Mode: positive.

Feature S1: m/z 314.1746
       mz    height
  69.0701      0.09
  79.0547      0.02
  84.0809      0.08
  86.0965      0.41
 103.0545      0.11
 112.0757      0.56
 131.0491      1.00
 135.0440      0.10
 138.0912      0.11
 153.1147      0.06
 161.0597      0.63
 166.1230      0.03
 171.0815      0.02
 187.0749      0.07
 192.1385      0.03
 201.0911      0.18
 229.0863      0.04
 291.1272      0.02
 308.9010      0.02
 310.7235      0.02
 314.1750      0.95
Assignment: Composition C19H24NO3+; not identified further. Eluted at 4.9 min.
Peaks: 69.0701 = C5H9+; 84.0809 = C5H10N+; 86.0965 = C5H12N+; 103.0545 = C8H7+; 112.0757 = C6H10NO+; 131.0491 = C9H7O+; 135.0440 = C8H7O2+; 138.0912 = C8H12NO+; 161.0597 = C10H9O2+; 187.0749 = C12H11O2+; 201.0911 = C13H13O2+; 314.1750 = C19H24NO3+ (precursor)

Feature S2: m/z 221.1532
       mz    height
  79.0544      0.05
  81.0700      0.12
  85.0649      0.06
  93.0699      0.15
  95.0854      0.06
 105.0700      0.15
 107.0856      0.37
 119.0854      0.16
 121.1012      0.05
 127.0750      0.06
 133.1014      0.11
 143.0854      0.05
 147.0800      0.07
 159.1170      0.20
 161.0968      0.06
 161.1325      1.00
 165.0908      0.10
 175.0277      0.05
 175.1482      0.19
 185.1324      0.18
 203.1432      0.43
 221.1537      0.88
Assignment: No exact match. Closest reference: Walleminone, C=C1CC(O)C(O)C(C)C(=O)CC2C1CC2(C)C ([M+H-H2O]+ 235.1693), shifted by -14.0157 (-CH2). Ion formula C14H21O2+. The formula is firmer than the structure. Eluted at 4.9 min.
Peaks: 79.0544 = C6H7+; 81.0700 = C6H9+; 93.0699 = C7H9+; 95.0854 = C7H11+; 105.0700 = C8H9+; 107.0856 = C8H11+; 119.0854 = C9H11+; 121.1012 = C9H13+; 127.0750 = C7H11O2+ (loss of C7H10); 133.1014 = C10H13+ (loss of C4H8O2); 143.0854 = C11H11+ (loss of C3H10O2); 147.0800 = C10H11O+ (loss of C4H10O); 159.1170 = C12H15+ (loss of C2H6O2); 161.0968 = C11H13O+ (loss of C3H8O); 161.1325 = C12H17+ (loss of C2H4O2); 165.0908 = C10H13O2+ (loss of C4H8); 175.1482 = C13H19+ (loss of CH2O2); 185.1324 = C14H17+ (loss of 2 H2O); 203.1432 = C14H19O+ (loss of H2O); 221.1537 = C14H21O2+ (precursor)

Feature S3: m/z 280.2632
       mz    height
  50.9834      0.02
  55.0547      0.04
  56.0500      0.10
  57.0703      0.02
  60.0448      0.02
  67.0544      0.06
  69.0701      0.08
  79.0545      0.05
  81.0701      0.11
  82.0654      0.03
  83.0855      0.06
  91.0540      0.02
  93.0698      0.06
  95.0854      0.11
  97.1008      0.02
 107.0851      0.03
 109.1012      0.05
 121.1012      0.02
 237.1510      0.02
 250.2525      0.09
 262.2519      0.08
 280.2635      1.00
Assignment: Composition C18H34NO+; not identified further. Eluted at 4.6 min.
Peaks: 55.0547 = C4H7+; 56.0500 = C3H6N+; 57.0703 = C4H9+; 60.0448 = C2H6NO+; 67.0544 = C5H7+; 69.0701 = C5H9+; 79.0545 = C6H7+; 81.0701 = C6H9+; 82.0654 = C5H8N+; 83.0855 = C6H11+; 91.0540 = C7H7+; 93.0698 = C7H9+; 95.0854 = C7H11+; 97.1008 = C7H13+; 107.0851 = C8H11+; 109.1012 = C8H13+; 121.1012 = C9H13+; 250.2525 = C17H32N+ (loss of CH2O); 262.2519 = C18H32N+ (loss of H2O); 280.2635 = C18H34NO+ (precursor)

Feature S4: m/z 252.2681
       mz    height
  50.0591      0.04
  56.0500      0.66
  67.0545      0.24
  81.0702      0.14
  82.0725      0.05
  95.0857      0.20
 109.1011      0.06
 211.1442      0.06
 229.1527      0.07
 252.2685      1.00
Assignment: Composition C17H34N+; not identified further. Eluted at 4.9 min.
Peaks: 56.0500 = C3H6N+; 67.0545 = C5H7+; 81.0702 = C6H9+; 95.0857 = C7H11+; 109.1011 = C8H13+; 252.2685 = C17H34N+ (precursor)

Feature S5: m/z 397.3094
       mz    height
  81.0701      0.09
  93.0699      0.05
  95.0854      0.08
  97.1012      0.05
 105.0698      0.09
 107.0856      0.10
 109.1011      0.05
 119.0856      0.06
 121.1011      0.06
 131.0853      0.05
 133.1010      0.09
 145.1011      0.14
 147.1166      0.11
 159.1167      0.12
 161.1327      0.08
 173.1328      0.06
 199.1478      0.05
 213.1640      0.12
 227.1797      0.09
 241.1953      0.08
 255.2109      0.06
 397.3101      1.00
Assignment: Composition C27H41O2+; not identified further. Eluted at 4.9 min.
Peaks: 81.0701 = C6H9+; 93.0699 = C7H9+; 95.0854 = C7H11+; 97.1012 = C7H13+; 105.0698 = C8H9+; 107.0856 = C8H11+; 109.1011 = C8H13+; 119.0856 = C9H11+; 121.1011 = C9H13+; 131.0853 = C10H11+; 133.1010 = C10H13+; 145.1011 = C11H13+; 147.1166 = C11H15+; 159.1167 = C12H15+; 161.1327 = C12H17+; 173.1328 = C13H17+; 199.1478 = C15H19+; 213.1640 = C16H21+; 227.1797 = C17H23+; 241.1953 = C18H25+; 255.2109 = C19H27+; 397.3101 = C27H41O2+ (precursor)

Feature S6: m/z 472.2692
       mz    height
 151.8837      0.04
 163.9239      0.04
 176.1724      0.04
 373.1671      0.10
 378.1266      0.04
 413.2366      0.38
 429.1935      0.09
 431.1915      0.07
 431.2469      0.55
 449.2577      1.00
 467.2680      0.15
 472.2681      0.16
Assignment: No annotation. Eluted at 4.9 min.

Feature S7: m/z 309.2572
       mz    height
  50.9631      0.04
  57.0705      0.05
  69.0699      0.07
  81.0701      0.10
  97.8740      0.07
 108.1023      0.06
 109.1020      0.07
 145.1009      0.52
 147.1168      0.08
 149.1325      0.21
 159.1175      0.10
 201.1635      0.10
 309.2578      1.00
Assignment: Tentative composition C23H33+. Eluted at 4.8 min.
Peaks: 57.0705 = C4H9+; 69.0699 = C5H9+; 81.0701 = C6H9+; 109.1020 = C8H13+; 145.1009 = C11H13+; 147.1168 = C11H15+; 149.1325 = C11H17+; 159.1175 = C12H15+; 201.1635 = C15H21+; 309.2578 = C23H33+ (precursor)

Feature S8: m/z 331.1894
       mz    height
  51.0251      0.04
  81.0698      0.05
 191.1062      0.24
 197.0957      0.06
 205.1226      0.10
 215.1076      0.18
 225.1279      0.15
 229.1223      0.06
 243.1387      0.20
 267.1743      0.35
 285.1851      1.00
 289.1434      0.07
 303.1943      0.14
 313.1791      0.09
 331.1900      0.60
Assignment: carnosol, C20H26O4, [M+H]+, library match (level 2). SMILES CC(C)c1cc2c(c(O)c1O)C13CCCC(C)(C)C1CC2OC3=O. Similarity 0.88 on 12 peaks. Eluted at 5.0 min.
Peaks: 191.1062 = C12H15O2+; 197.0957 = C14H13O+; 205.1226 = C13H17O2+; 215.1076 = C14H15O2+; 225.1279 = C16H17O+; 229.1223 = C15H17O2+; 243.1387 = C16H19O2+ (loss of C4H8O2); 267.1743 = C19H23O+ (loss of CH2O2 + H2O); 285.1851 = C19H25O2+ (loss of CH2O2); 289.1434 = C17H21O4+ (loss of C3H6); 303.1943 = C19H27O3+ (loss of CO); 313.1791 = C20H25O3+ (loss of H2O); 331.1900 = C20H27O4+ (precursor)

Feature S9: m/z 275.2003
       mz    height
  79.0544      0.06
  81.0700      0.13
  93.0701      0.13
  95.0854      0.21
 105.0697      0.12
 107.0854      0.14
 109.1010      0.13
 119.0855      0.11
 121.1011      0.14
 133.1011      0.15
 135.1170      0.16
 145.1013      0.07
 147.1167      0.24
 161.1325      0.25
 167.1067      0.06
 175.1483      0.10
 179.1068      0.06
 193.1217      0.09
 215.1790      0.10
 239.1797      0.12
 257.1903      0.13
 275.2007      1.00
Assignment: Composition C18H27O2+; not identified further. Eluted at 4.9 min.
Peaks: 79.0544 = C6H7+; 81.0700 = C6H9+; 93.0701 = C7H9+; 95.0854 = C7H11+; 105.0697 = C8H9+; 107.0854 = C8H11+; 109.1010 = C8H13+; 119.0855 = C9H11+; 121.1011 = C9H13+; 133.1011 = C10H13+; 135.1170 = C10H15+; 145.1013 = C11H13+; 147.1167 = C11H15+; 161.1325 = C12H17+; 167.1067 = C10H15O2+; 175.1483 = C13H19+; 179.1068 = C11H15O2+ (loss of C7H12); 193.1217 = C12H17O2+ (loss of C6H10); 215.1790 = C16H23+ (loss of C2H4O2); 239.1797 = C18H23+ (loss of 2 H2O); 257.1903 = C18H25O+ (loss of H2O); 275.2007 = C18H27O2+ (precursor)

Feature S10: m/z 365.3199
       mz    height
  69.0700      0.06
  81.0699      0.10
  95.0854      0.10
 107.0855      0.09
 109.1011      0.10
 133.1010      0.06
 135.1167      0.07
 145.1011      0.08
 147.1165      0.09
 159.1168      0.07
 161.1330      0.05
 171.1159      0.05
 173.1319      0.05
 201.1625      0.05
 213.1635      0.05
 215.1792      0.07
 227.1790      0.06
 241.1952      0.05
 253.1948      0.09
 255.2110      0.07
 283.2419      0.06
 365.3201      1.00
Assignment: Composition C27H41+; not identified further. Eluted at 5.0 min.
Peaks: 69.0700 = C5H9+; 81.0699 = C6H9+; 95.0854 = C7H11+; 107.0855 = C8H11+; 109.1011 = C8H13+; 133.1010 = C10H13+; 135.1167 = C10H15+; 145.1011 = C11H13+; 147.1165 = C11H15+; 159.1168 = C12H15+; 161.1330 = C12H17+; 171.1159 = C13H15+; 173.1319 = C13H17+; 213.1635 = C16H21+; 215.1792 = C16H23+; 227.1790 = C17H23+; 241.1952 = C18H25+; 253.1948 = C19H25+; 255.2110 = C19H27+; 283.2419 = C21H31+ (loss of C6H10); 365.3201 = C27H41+ (precursor)

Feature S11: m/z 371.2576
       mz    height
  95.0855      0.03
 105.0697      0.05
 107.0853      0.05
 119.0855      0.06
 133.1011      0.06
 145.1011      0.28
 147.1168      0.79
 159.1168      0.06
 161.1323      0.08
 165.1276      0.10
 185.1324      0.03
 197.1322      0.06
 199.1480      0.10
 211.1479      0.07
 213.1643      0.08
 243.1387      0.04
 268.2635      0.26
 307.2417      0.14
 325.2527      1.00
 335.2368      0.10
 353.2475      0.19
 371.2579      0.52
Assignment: Composition C24H35O3+; not identified further. Likely class: Steroids and steroid derivatives. Eluted at 4.7 min.
Peaks: 105.0697 = C8H9+; 107.0853 = C8H11+; 119.0855 = C9H11+; 133.1011 = C10H13+; 145.1011 = C11H13+; 147.1168 = C11H15+; 159.1168 = C12H15+; 161.1323 = C12H17+; 165.1276 = C11H17O+; 197.1322 = C15H17+; 199.1480 = C15H19+; 211.1479 = C16H19+; 213.1643 = C16H21+; 243.1387 = C16H19O2+; 307.2417 = C23H31+ (loss of CH2O2 + H2O); 325.2527 = C23H33O+ (loss of CH2O2); 335.2368 = C24H31O+ (loss of 2 H2O); 353.2475 = C24H33O2+ (loss of H2O); 371.2579 = C24H35O3+ (precursor)

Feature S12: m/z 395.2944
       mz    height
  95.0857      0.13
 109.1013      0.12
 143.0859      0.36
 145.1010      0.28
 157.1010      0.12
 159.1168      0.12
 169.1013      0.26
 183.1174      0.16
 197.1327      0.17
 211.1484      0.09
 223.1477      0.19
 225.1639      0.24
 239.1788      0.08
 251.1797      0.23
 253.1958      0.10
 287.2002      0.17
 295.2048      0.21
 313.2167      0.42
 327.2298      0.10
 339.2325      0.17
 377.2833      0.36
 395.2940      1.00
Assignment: Composition C27H39O2+; not identified further. Likely class: Steroids and steroid derivatives. Eluted at 4.7 min.
Peaks: 95.0857 = C7H11+; 109.1013 = C8H13+; 143.0859 = C11H11+; 145.1010 = C11H13+; 157.1010 = C12H13+; 159.1168 = C12H15+; 169.1013 = C13H13+; 183.1174 = C14H15+; 197.1327 = C15H17+; 211.1484 = C16H19+; 223.1477 = C17H19+; 225.1639 = C17H21+; 239.1788 = C18H23+; 251.1797 = C19H23+; 253.1958 = C19H25+; 287.2002 = C19H27O2+; 295.2048 = C21H27O+; 313.2167 = C21H29O2+ (loss of C6H10); 339.2325 = C23H31O2+ (loss of C4H8); 377.2833 = C27H37O+ (loss of H2O); 395.2940 = C27H39O2+ (precursor)

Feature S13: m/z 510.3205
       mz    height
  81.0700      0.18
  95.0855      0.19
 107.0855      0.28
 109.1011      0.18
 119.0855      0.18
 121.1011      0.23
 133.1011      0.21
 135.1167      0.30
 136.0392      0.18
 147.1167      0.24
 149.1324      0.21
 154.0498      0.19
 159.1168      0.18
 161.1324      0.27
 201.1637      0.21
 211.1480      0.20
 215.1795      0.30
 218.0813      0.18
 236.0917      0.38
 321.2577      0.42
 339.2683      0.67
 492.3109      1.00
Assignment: Tentative composition C31H44NO5+. Eluted at 5.1 min.
Peaks: 81.0700 = C6H9+; 95.0855 = C7H11+; 107.0855 = C8H11+; 109.1011 = C8H13+; 119.0855 = C9H11+; 121.1011 = C9H13+; 133.1011 = C10H13+; 135.1167 = C10H15+; 136.0392 = C7H6NO2+; 147.1167 = C11H15+; 149.1324 = C11H17+; 154.0498 = C7H8NO3+; 159.1168 = C12H15+; 161.1324 = C12H17+; 201.1637 = C15H21+; 211.1480 = C16H19+; 215.1795 = C16H23+; 218.0813 = C12H12NO3+; 236.0917 = C12H14NO4+; 321.2577 = C24H33+; 339.2683 = C24H35O+; 492.3109 = C31H42NO4+ (loss of H2O)

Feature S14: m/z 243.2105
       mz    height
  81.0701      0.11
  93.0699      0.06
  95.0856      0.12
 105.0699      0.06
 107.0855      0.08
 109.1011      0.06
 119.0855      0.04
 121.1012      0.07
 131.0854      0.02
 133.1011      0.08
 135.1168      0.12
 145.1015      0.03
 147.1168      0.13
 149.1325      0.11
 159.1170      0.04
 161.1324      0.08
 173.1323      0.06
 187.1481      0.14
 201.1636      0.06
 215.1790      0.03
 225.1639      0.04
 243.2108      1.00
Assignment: Composition C18H27+; not identified further. Eluted at 4.9 min.
Peaks: 81.0701 = C6H9+; 93.0699 = C7H9+; 95.0856 = C7H11+; 105.0699 = C8H9+; 107.0855 = C8H11+; 109.1011 = C8H13+; 119.0855 = C9H11+; 121.1012 = C9H13+; 131.0854 = C10H11+; 133.1011 = C10H13+; 135.1168 = C10H15+; 145.1015 = C11H13+ (loss of C7H14); 147.1168 = C11H15+ (loss of C7H12); 149.1325 = C11H17+ (loss of C7H10); 159.1170 = C12H15+ (loss of C6H12); 161.1324 = C12H17+ (loss of C6H10); 173.1323 = C13H17+ (loss of C5H10); 187.1481 = C14H19+ (loss of C4H8); 201.1636 = C15H21+ (loss of C3H6); 215.1790 = C16H23+ (loss of C2H4); 243.2108 = C18H27+ (precursor)

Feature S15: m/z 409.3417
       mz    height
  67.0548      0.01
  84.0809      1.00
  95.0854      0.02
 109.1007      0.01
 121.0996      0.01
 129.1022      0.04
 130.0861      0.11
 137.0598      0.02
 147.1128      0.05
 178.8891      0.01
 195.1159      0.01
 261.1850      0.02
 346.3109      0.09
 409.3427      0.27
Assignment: C24H45N2O3+; most likely C24H44N2O3 as [M+H]+. No structure assigned. Eluted at 5.0 min.
Peaks: 84.0809 = C5H10N+; 130.0861 = C6H12NO2+; 147.1128 = C6H15N2O2+; 346.3109 = C23H40NO+ (loss of CH5NO2); 409.3427 = C24H45N2O3+ (precursor)

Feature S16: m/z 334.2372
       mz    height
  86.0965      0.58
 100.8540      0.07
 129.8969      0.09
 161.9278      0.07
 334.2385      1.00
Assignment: Composition C20H32NO3+; not identified further. Eluted at 4.7 min.
Peaks: 86.0965 = C5H12N+; 334.2385 = C20H32NO3+ (precursor)

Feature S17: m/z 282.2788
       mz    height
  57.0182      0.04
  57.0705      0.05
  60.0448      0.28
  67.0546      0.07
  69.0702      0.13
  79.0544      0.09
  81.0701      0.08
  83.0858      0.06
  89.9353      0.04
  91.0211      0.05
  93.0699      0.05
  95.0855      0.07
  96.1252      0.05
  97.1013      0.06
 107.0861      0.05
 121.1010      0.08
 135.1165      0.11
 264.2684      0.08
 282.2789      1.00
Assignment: Composition C18H36NO+; not identified further. Eluted at 4.8 min.
Peaks: 57.0705 = C4H9+; 60.0448 = C2H6NO+; 67.0546 = C5H7+; 69.0702 = C5H9+; 79.0544 = C6H7+; 81.0701 = C6H9+; 83.0858 = C6H11+; 93.0699 = C7H9+; 95.0855 = C7H11+; 97.1013 = C7H13+; 107.0861 = C8H11+; 121.1010 = C9H13+; 135.1165 = C10H15+; 264.2684 = C18H34N+ (loss of H2O); 282.2789 = C18H36NO+ (precursor)

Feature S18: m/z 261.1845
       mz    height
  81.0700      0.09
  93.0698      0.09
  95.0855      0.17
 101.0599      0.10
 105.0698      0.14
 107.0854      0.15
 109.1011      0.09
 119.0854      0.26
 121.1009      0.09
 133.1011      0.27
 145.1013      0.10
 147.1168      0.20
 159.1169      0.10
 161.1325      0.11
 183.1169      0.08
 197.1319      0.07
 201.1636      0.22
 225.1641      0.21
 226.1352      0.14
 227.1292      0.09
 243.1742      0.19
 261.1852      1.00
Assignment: Composition C17H25O2+; not identified further. Eluted at 4.9 min.
Peaks: 81.0700 = C6H9+; 93.0698 = C7H9+; 95.0855 = C7H11+; 101.0599 = C5H9O2+; 105.0698 = C8H9+; 107.0854 = C8H11+; 109.1011 = C8H13+; 119.0854 = C9H11+; 121.1009 = C9H13+; 133.1011 = C10H13+; 145.1013 = C11H13+; 147.1168 = C11H15+; 159.1169 = C12H15+; 161.1325 = C12H17+; 183.1169 = C14H15+ (loss of C3H10O2); 197.1319 = C15H17+ (loss of C2H8O2); 201.1636 = C15H21+ (loss of C2H4O2); 225.1641 = C17H21+ (loss of 2 H2O); 243.1742 = C17H23O+ (loss of H2O); 261.1852 = C17H25O2+ (precursor)

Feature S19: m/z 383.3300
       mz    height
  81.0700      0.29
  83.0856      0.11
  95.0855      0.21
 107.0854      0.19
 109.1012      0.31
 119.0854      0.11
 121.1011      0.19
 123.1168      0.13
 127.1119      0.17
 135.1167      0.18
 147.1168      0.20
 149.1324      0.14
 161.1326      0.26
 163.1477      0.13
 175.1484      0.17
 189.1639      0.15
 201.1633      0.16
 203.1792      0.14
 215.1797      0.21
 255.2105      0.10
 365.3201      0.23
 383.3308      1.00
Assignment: Composition C27H43O+; not identified further. Eluted at 4.9 min.
Peaks: 81.0700 = C6H9+; 83.0856 = C6H11+; 95.0855 = C7H11+; 107.0854 = C8H11+; 109.1012 = C8H13+; 119.0854 = C9H11+; 121.1011 = C9H13+; 123.1168 = C9H15+; 127.1119 = C8H15O+; 135.1167 = C10H15+; 147.1168 = C11H15+; 149.1324 = C11H17+; 161.1326 = C12H17+; 163.1477 = C12H19+; 175.1484 = C13H19+; 189.1639 = C14H21+; 201.1633 = C15H21+; 203.1792 = C15H23+; 215.1797 = C16H23+; 255.2105 = C19H27+; 365.3201 = C27H41+ (loss of H2O); 383.3308 = C27H43O+ (precursor)

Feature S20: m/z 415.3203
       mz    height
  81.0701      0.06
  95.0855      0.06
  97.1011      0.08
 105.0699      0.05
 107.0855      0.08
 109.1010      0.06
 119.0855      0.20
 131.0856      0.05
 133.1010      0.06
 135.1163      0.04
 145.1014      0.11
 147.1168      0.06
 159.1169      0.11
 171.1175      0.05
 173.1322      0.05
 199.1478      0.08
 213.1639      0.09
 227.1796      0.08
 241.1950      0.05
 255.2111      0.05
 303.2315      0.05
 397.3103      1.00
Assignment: trihydroxycholestanoic acid, C27H46O5, [M+H-2H2O]+, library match (level 2). SMILES CC(CCCC(C)C1CCC2C3C(O)CC4CC(O)CCC4(C)C3CC(O)C12C)C(=O)O. Eluted at 5.0 min.
Peaks: 95.0855 = C7H11+; 105.0699 = C8H9+; 107.0855 = C8H11+; 109.1010 = C8H13+; 119.0855 = C9H11+; 131.0856 = C10H11+; 133.1010 = C10H13+; 135.1163 = C10H15+; 145.1014 = C11H13+; 147.1168 = C11H15+; 159.1169 = C12H15+; 171.1175 = C13H15+; 173.1322 = C13H17+; 199.1478 = C15H19+; 213.1639 = C16H21+; 227.1796 = C17H23+; 241.1950 = C18H25+; 255.2111 = C19H27+; 303.2315 = C20H31O2+; 397.3103 = C27H41O2+ (loss of H2O)

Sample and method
Species: Homo sapiens
Mass spectrometer: Q Exactive
Material: feces
Treatment: Rox diet
Time: 14 days before diet
Clinical group: rheumatoid arthritis
Study: Pilot Data - Human Rheumatoid arthritis
Repository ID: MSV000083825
